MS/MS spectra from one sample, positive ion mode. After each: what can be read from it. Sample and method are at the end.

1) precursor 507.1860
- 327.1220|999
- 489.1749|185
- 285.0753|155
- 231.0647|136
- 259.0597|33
The ion is C25H31O11+. Confidence 0.97. Eluted at 6.0 min.

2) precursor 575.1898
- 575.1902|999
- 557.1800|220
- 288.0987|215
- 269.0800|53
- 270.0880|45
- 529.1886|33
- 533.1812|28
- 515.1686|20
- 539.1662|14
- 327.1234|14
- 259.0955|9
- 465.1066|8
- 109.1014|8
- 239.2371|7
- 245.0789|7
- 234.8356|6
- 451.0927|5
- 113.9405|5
The ion is C32H31O10+. Confidence 0.99. Eluted at 6.0 min.

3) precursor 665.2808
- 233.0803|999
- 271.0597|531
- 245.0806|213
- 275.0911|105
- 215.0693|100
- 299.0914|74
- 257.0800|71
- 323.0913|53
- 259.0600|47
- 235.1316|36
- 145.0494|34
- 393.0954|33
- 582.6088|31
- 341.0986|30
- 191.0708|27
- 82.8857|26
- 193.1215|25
Unassigned. Eluted at 6.0 min.

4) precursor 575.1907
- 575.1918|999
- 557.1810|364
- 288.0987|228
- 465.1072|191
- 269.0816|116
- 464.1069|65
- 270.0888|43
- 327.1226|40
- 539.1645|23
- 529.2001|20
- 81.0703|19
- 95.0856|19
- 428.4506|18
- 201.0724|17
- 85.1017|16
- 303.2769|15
The ion is C32H31O10+. Confidence 0.99. Eluted at 6.0 min.

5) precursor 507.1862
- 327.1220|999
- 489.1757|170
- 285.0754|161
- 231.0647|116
The ion is C25H31O11+. Confidence 0.97. Eluted at 6.0 min.

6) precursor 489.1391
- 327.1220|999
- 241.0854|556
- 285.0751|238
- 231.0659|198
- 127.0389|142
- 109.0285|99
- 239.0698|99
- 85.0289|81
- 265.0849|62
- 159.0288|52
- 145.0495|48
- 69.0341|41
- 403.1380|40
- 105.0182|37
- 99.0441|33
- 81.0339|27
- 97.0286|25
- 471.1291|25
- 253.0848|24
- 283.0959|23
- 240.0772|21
Likely formula C24H24O11 ([M+H]+, ion C24H25O11+). Confidence 0.97. Eluted at 6.0 min.

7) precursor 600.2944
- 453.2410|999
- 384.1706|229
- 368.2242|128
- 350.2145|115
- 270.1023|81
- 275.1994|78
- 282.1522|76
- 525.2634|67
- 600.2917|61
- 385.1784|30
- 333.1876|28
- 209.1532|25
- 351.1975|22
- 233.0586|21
No confident match or formula. Eluted at 6.1 min.

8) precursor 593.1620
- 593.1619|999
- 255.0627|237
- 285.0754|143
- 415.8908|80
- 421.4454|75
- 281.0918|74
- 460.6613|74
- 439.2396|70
Unknown. Eluted at 6.1 min.

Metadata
Organism or sample type: Senna alexandrina
MS platform: Orbitrap Fusion
Study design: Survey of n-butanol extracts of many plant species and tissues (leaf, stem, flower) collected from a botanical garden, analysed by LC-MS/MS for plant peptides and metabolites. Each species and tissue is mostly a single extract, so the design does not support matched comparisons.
Setting: botanical garden, adult live plants
Material: flower
Project: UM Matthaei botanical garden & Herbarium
Tags: Plant peptides
